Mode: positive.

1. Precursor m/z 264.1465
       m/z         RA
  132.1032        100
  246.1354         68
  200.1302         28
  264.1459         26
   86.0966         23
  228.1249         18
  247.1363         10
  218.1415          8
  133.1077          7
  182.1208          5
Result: Likely formula C11H21NO6 ([M+H]+, ion C11H22NO6+). Class: Carboxylic acids and derivatives. It comes off at 0.4 min.
Ranked candidates for C11H21NO6 [M+H]+: CC(C)CC(NCC(=O)C(O)C(O)CO)C(=O)O, p=0.08; CC(C)CC(NC1OC(CO)C(O)C1O)C(=O)O (in silico), p=0.03; CC(C)CC(NC(=O)CC(O)C(O)CO)C(=O)O (in silico), p=0.03; none of these, p=0.86
Fragment ions: 264.1459 precursor; 246.1354 C11H20NO5+ loss of H2O; 228.1249 C11H18NO4+ loss of 2 H2O; 200.1302 C10H18NO3+ loss of CH2O2 + H2O; 132.1032 C6H14NO2+; 86.0966 C5H12N+

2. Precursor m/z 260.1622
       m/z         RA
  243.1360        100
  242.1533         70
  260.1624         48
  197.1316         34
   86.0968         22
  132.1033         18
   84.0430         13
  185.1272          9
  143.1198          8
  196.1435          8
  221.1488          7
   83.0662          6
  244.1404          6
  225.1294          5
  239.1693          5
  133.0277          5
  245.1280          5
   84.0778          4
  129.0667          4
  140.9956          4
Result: Likely formula C11H21N3O4 ([M+H]+, ion C11H22N3O4+). Class: Carboxylic acids and derivatives. It comes off at 1.1 min.
Fragment ions: 260.1624 precursor; 243.1360 C11H19N2O4+ loss of NH3; 221.1488 C9H21N2O4+ loss of C2HN; 196.1435 C10H18N3O+ loss of CH2O2 + H2O; 185.1272 C9H17N2O2+ loss of C2H5NO2; 133.0277 C8H5O2+; 132.1033 C6H14NO2+; 129.0667 C5H9N2O2+; 86.0968 C5H12N+; 84.0430 C4H6NO+

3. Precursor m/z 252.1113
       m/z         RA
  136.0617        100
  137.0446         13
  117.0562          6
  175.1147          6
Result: Likely formula C10H13N5O3 ([M+H]+, ion C10H14N5O3+). Class: Imidazopyrimidines. It comes off at 1.1 min.
Ranked candidates for C10H13N5O3 [M+H]+: cordycepin, Nc1ncnc2c1ncn2C1OC(CO)CC1O, p=0.07; Deoxyadenosine, Nc1ncnc2c1ncn2C1CC(O)C(CO)O1, p=0.04; 5'-deoxyadenosine, CC1OC(n2cnc3c(N)ncnc32)C(O)C1O, p=0.04; none of these, p=0.85
Fragment ions: 137.0446 C5H5N4O+; 136.0617 C5H6N5+; 117.0562 C5H9O3+

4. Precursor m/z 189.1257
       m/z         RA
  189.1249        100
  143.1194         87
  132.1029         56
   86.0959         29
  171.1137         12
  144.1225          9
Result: Likely formula C8H16N2O3 ([M+H]+, ion C8H17N2O3+). Class: Carboxylic acids and derivatives. It comes off at 1.4 min.
Ranked candidates for C8H16N2O3 [M+H]+: Gly-Ile, CCC(C)C(NC(=O)CN)C(=O)O, p=0.17; none of these, p=0.83
Fragment ions: 189.1249 precursor; 171.1137 C8H15N2O2+ loss of H2O; 143.1194 C7H15N2O+ loss of CH2O2; 132.1029 C6H14NO2+ loss of C2H3NO; 86.0959 C5H12N+

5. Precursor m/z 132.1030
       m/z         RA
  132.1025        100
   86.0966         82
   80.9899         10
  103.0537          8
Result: Composition C6H14NO2+; not identified further. Class: Carboxylic acids and derivatives. Possibly formed in the source. It comes off at 1.4 min.
Fragment ions: 132.1025 precursor; 86.0966 C5H12N+ loss of CH2O2

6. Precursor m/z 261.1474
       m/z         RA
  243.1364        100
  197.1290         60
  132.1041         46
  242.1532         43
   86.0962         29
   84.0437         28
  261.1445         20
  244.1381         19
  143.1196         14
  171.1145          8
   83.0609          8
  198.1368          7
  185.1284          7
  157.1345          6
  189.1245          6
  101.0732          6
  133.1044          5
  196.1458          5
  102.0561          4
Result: Likely formula C11H20N2O5 ([M+H]+, ion C11H21N2O5+). Class: Carboxylic acids and derivatives. It comes off at 1.5 min.
Ranked candidates for C11H20N2O5 [M+H]+: Glu-Leu, CC(C)CC(NC(=O)C(N)CCC(=O)O)C(=O)O, p=0.17; glutamylisoleucine, CCC(C)C(NC(=O)C(N)CCC(=O)O)C(=O)O, p=0.14; gamma-Glutamylleucine, CC(C)CC(NC(=O)CCC(N)C(=O)O)C(=O)O, p=0.05; none of these, p=0.64
Fragment ions: 261.1445 precursor; 243.1364 C11H19N2O4+ loss of H2O; 197.1290 C10H17N2O2+ loss of CH2O2 + H2O; 189.1245 C8H17N2O3+ loss of C3H4O2; 185.1284 C9H17N2O2+ loss of C2H4O3; 171.1145 C8H15N2O2+ loss of C3H6O3; 157.1345 C8H17N2O+; 143.1196 C7H15N2O+; 102.0561 C4H8NO2+; 86.0962 C5H12N+; 84.0437 C4H6NO+; 83.0609 C4H7N2+

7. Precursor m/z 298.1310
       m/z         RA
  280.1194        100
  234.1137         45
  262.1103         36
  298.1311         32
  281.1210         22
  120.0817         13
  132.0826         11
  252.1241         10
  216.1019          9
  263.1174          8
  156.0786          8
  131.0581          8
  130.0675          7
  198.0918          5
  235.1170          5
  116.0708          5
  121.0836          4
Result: Likely formula C14H19NO6 ([M+H]+, ion C14H20NO6+). Class: Carboxylic acids and derivatives. It comes off at 1.6 min.
Ranked candidates for C14H19NO6 [M+H]+: O=C(O)C(Cc1ccccc1)NCC1(O)OCC(O)C1O, p=0.24; O=C(O)C(Cc1ccccc1)NCC(=O)C(O)C(O)CO, p=0.19; none of these, p=0.57
Fragment ions: 298.1311 precursor; 280.1194 C14H18NO5+ loss of H2O; 252.1241 C13H18NO4+ loss of CH2O2; 234.1137 C13H16NO3+ loss of CH2O2 + H2O; 216.1019 C13H14NO2+ loss of CH6O4; 198.0918 C13H12NO+; 120.0817 C8H10N+; 116.0708 C5H10NO2+

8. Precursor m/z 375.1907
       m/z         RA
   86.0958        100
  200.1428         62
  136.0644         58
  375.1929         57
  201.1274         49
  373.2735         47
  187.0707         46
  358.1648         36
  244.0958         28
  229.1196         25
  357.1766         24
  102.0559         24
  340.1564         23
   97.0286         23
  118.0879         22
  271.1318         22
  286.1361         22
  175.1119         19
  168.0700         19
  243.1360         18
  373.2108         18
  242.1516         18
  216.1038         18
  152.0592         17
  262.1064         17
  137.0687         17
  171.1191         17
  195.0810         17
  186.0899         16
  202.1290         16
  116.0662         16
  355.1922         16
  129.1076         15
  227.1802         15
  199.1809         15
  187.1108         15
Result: Formula C20H26N2O5 ([M+H]+), rings plus double bonds: 9. No structure assigned. It comes off at 1.6 min.
Fragment ions: 375.1929 precursor; 358.1648 C20H24NO5+ loss of NH3; 340.1564 C20H22NO4+ loss of H2O + NH3; 271.1318 C17H19O3+; 262.1064 C14H16NO4+; 244.0958 C14H14NO3+; 229.1196 C10H17N2O4+; 227.1802 C17H23+; 216.1038 C13H14NO2+; 201.1274 C14H17O+; 200.1428 C14H18N+; 195.0810 C14H11O+; 187.1108 C13H15O+; 187.0707 C7H11N2O4+; 186.0899 C12H12NO+; 175.1119 C12H15O+; 118.0879 C5H12NO2+; 102.0559 C4H8NO2+; 97.0286 C5H5O2+; 86.0958 C5H12N+

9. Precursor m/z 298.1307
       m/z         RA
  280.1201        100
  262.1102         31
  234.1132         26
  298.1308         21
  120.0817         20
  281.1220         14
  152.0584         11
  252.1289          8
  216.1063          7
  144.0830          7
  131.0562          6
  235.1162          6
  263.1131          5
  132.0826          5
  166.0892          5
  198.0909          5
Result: Likely formula C14H19NO6 ([M+H]+, ion C14H20NO6+). Class: Carboxylic acids and derivatives. It comes off at 1.6 min.
Ranked candidates for C14H19NO6 [M+H]+: O=C(O)C(Cc1ccccc1)NCC1(O)OCC(O)C1O, p=0.24; O=C(O)C(Cc1ccccc1)NCC(=O)C(O)C(O)CO, p=0.19; none of these, p=0.57
Fragment ions: 298.1308 precursor; 280.1201 C14H18NO5+ loss of H2O; 234.1132 C13H16NO3+ loss of CH2O2 + H2O; 198.0909 C13H12NO+; 120.0817 C8H10N+

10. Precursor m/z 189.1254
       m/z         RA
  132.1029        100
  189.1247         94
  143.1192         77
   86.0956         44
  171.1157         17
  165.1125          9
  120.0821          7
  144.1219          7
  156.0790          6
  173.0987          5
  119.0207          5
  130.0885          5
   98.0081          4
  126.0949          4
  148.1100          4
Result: Likely formula C8H16N2O3 ([M+H]+, ion C8H17N2O3+). Class: Carboxylic acids and derivatives. It comes off at 1.6 min.
Ranked candidates for C8H16N2O3 [M+H]+: Gly-Ile, CCC(C)C(NC(=O)CN)C(=O)O, p=0.17; none of these, p=0.83
Fragment ions: 189.1247 precursor; 143.1192 C7H15N2O+ loss of CH2O2; 132.1029 C6H14NO2+ loss of C2H3NO; 86.0956 C5H12N+

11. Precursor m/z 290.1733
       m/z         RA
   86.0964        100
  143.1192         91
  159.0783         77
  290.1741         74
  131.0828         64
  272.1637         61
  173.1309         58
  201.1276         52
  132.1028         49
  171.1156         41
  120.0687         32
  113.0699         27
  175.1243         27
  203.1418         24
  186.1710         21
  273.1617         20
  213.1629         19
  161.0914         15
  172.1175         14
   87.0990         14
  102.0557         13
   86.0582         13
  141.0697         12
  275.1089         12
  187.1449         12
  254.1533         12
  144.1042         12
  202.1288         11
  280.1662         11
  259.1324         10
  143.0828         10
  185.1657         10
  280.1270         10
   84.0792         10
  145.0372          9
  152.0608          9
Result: Likely formula C12H23N3O5 ([M+H]+, ion C12H24N3O5+). It comes off at 1.7 min.
Fragment ions: 290.1741 precursor; 187.1449 C9H19N2O2+; 185.1657 C10H21N2O+; 175.1243 C11H15N2+; 161.0914 C6H13N2O3+; 143.1192 C7H15N2O+; 143.0828 C6H11N2O2+; 141.0697 C11H9+; 132.1028 C6H14NO2+; 131.0828 C5H11N2O2+; 113.0699 C5H9N2O+; 102.0557 C4H8NO2+; 86.0964 C5H12N+; 86.0582 C4H8NO+; 84.0792 C5H10N+

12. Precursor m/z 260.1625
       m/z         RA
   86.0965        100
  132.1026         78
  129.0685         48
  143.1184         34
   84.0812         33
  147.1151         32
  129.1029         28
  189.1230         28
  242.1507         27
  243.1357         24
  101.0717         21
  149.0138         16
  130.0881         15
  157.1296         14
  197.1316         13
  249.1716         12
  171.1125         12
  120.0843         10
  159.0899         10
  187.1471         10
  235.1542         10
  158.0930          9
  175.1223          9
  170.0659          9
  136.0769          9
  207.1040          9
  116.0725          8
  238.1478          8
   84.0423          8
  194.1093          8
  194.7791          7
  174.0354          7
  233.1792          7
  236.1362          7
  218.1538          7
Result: Likely formula C11H21N3O4 ([M+H]+, ion C11H22N3O4+). It comes off at 1.8 min.
Ranked candidates for C11H21N3O4 [M+H]+: Ala-Gly-Ile, CCC(C)C(NC(=O)CNC(=O)C(C)N)C(=O)O, p=0.11; Ala-Gly-Leu, CC(C)CC(NC(=O)CNC(=O)C(C)N)C(=O)O, p=0.03; none of these, p=0.86
Fragment ions: 243.1357 C11H19N2O4+ loss of NH3; 242.1507 C11H20N3O3+ loss of H2O; 189.1230 C8H17N2O3+ loss of C3H5NO; 171.1125 C8H15N2O2+ loss of C3H7NO2; 159.0899 C10H11N2+; 158.0930 C6H12N3O2+; 143.1184 C7H15N2O+; 136.0769 C8H10NO+; 132.1026 C6H14NO2+; 129.1029 C6H13N2O+; 129.0685 C10H9+; 101.0717 C4H9N2O+; 86.0965 C5H12N+; 84.0812 C5H10N+

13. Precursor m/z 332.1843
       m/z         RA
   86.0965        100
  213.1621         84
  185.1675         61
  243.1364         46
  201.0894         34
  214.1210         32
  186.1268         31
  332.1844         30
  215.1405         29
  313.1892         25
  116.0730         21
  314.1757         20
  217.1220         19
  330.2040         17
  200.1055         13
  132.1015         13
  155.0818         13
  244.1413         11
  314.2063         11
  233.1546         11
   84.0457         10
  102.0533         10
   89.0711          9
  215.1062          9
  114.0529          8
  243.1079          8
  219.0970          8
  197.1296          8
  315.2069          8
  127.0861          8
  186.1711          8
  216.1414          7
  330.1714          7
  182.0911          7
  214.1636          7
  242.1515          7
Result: Likely formula C14H25N3O6 ([M+H]+, ion C14H26N3O6+). It comes off at 1.8 min.
Fragment ions: 332.1844 precursor; 242.1515 C11H20N3O3+ loss of C3H6O3; 219.0970 C8H15N2O5+; 215.1405 C10H19N2O3+; 200.1055 C13H14NO+; 197.1296 C10H17N2O2+; 186.1268 C13H16N+; 182.0911 C8H12N3O2+; 155.0818 C7H11N2O2+; 132.1015 C6H14NO2+; 127.0861 C6H11N2O+; 102.0533 C4H8NO2+; 89.0711 C3H9N2O+; 86.0965 C5H12N+; 84.0457 C4H6NO+

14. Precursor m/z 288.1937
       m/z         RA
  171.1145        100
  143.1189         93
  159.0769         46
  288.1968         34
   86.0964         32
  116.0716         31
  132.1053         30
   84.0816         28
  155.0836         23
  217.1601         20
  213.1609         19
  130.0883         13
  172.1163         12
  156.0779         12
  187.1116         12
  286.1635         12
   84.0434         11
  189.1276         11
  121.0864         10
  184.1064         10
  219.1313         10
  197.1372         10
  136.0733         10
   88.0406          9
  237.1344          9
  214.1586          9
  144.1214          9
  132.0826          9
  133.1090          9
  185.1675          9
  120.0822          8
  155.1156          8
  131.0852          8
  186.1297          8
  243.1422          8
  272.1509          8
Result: Likely formula C13H25N3O4 ([M+H]+, ion C13H26N3O4+). It comes off at 1.9 min.
Ranked candidates for C13H25N3O4 [M+H]+: Gly-Leu-Val, CC(C)CC(NC(=O)CN)C(=O)NC(C(=O)O)C(C)C, p=0.06; Gly-Ile-Val, CCC(C)C(NC(=O)CN)C(=O)NC(C(=O)O)C(C)C, p=0.04; none of these, p=0.90
Fragment ions: 213.1609 C11H21N2O2+ loss of C2H5NO2; 184.1064 C8H14N3O2+; 171.1145 C8H15N2O2+; 159.0769 C6H11N2O3+; 143.1189 C7H15N2O+; 131.0852 C10H11+; 121.0864 C5H13O3+; 120.0822 C8H10N+; 116.0716 C5H10NO2+; 88.0406 C3H6NO2+; 86.0964 C5H12N+; 84.0816 C5H10N+; 84.0434 C4H6NO+

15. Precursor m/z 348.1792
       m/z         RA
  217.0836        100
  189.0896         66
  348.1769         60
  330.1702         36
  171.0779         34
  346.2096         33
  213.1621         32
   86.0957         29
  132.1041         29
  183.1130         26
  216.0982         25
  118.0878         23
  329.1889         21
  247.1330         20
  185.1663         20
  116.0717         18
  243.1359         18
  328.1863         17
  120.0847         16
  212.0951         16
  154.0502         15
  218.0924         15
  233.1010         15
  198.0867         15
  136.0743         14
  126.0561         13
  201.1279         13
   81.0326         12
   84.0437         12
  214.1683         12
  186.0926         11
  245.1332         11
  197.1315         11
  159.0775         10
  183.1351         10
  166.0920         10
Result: Likely formula C14H25N3O7 ([M+H]+, ion C14H26N3O7+). It comes off at 1.9 min.
Fragment ions: 348.1769 precursor; 243.1359 C11H19N2O4+; 233.1010 C10H17O6+; 218.0924 C11H12N3O2+; 216.0982 C8H14N3O4+; 198.0867 C8H12N3O3+; 186.0926 C12H12NO+; 185.1663 C10H21N2O+; 183.1130 C9H15N2O2+; 171.0779 C7H11N2O3+; 159.0775 C6H11N2O3+; 154.0502 C7H8NO3+; 136.0743 C8H10NO+; 126.0561 C6H8NO2+; 118.0878 C5H12NO2+; 116.0717 C5H10NO2+; 86.0957 C5H12N+; 84.0437 C4H6NO+; 81.0326 C5H5O+

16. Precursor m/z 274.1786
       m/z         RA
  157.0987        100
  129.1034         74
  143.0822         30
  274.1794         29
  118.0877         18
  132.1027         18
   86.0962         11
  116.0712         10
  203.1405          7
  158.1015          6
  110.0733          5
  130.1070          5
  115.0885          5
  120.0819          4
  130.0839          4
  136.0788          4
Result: Likely formula C12H23N3O4 ([M+H]+, ion C12H24N3O4+). It comes off at 1.9 min.
Fragment ions: 203.1405 C9H19N2O3+ loss of C3H5NO; 157.0987 C7H13N2O2+; 143.0822 C6H11N2O2+; 132.1027 C6H14NO2+; 129.1034 C6H13N2O+; 120.0819 C8H10N+; 118.0877 C5H12NO2+; 116.0712 C5H10NO2+; 86.0962 C5H12N+

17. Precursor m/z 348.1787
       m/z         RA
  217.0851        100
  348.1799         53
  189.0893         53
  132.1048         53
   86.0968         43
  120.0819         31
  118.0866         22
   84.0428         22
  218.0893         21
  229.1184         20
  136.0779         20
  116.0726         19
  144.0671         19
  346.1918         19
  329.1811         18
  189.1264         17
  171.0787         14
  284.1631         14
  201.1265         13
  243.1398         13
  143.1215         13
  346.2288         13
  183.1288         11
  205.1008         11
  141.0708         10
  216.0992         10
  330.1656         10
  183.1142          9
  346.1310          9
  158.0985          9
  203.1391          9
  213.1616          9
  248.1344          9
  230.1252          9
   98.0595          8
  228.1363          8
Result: Likely formula C14H25N3O7 ([M+H]+, ion C14H26N3O7+). It comes off at 1.9 min.
Fragment ions: 348.1799 precursor; 330.1656 C14H24N3O6+ loss of H2O; 284.1631 C13H22N3O4+ loss of CH2O2 + H2O; 229.1184 C10H17N2O4+; 217.0851 C13H13O3+; 213.1616 C11H21N2O2+; 203.1391 C9H19N2O3+; 189.1264 C13H17O+; 183.1142 C9H15N2O2+; 144.0671 C6H10NO3+; 141.0708 C11H9+; 120.0819 C8H10N+; 118.0866 C5H12NO2+; 98.0595 C5H8NO+; 86.0968 C5H12N+; 84.0428 C4H6NO+

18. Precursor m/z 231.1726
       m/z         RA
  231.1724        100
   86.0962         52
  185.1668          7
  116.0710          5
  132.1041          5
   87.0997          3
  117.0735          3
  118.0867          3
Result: Composition C11H23N2O3+; not identified further. Class: Carboxylic acids and derivatives. It comes off at 1.9 min.
Fragment ions: 231.1724 precursor; 185.1668 C10H21N2O+ loss of CH2O2; 118.0867 C5H12NO2+; 116.0710 C5H10NO2+; 86.0962 C5H12N+

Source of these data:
Source: Mus musculus
Acquired on: maXis
Preparation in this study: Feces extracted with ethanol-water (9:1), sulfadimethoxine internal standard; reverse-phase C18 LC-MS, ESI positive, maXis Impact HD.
This injection: strain: C57Bl/6; antibiotics: none; health: NASH, HCC, CD8KO; treatment: high-fat diet; time: 11 months; extract: ethanol-water (9:1); material: feces; genotype: Cd8a knockout; method: reverse phase C18, ESI positive, maXis Impact HD
Data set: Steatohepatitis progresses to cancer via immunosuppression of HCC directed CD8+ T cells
